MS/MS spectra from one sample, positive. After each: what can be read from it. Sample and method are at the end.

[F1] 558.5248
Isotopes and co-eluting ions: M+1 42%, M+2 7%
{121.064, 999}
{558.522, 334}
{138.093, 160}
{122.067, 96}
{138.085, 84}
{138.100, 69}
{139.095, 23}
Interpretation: The ion is C37H68NO2+. Estimated probability 1.00. Retention time: 5.2 min. Energy setting: 20.
Peak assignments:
- m/z 121.064 C8H9O+
- m/z 138.093 C8H12NO+
- m/z 558.522 C37H68NO2+ (precursor)

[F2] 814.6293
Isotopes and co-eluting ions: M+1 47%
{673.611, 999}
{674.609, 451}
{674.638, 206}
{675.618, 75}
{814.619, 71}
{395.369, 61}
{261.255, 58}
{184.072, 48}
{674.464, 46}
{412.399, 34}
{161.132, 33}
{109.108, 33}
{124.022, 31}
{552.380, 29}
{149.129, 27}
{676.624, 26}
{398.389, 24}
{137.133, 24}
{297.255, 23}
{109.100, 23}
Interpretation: Level 3: PE 41:2 | C46H88NO8P | [M+H]+. Retention time: 5.8 min. Energy setting: 20.
Peak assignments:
- m/z 395.369 C29H47+
- m/z 673.611 C44H81O4+
- m/z 674.609 C43H80NO4+

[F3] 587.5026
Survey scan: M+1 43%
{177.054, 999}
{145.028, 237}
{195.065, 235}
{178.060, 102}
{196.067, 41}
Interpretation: The ion is C38H67O4+. Estimated probability 0.99. Retention time: 6.3 min. Energy setting: 20.
Peak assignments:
- m/z 145.028 C9H5O2+
- m/z 177.054 C10H9O3+
- m/z 195.065 C10H11O4+

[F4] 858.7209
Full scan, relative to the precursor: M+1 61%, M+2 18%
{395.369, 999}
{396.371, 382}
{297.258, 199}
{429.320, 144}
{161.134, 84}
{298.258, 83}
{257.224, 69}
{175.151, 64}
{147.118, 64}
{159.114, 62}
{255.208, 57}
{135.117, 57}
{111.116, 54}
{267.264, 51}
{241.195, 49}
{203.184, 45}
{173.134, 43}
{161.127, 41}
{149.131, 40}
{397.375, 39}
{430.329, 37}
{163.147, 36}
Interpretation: C53H92O7, [M+NH4]+: CCCCCCCCCCCCCCCCCC(=O)OCC1OC(OC2CCC3(C)C(=CCC4C3CCC3(C)C(C(C)C=CC(CC)C(C)C)CCC43)C2)C(O)C(O)C1O or an isomer (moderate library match). Branching and double-bond position are not determined by this spectrum. Retention time: 6.3 min. Energy setting: 20.
Peak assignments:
- m/z 135.117 C10H15+
- m/z 147.118 C11H15+
- m/z 161.134 C12H17+
- m/z 163.147 C12H19+
- m/z 173.134 C13H17+
- m/z 241.195 C18H25+
- m/z 257.224 C19H29+
- m/z 395.369 C29H47+

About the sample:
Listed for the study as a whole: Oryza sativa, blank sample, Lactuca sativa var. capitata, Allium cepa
Mass spectrometer: Waters Xevo G2 Q-Tof
Run details: cultivar: Danshaku; tissue: subterranean tuber epidermis; organism: Solanum tuberosum
Project: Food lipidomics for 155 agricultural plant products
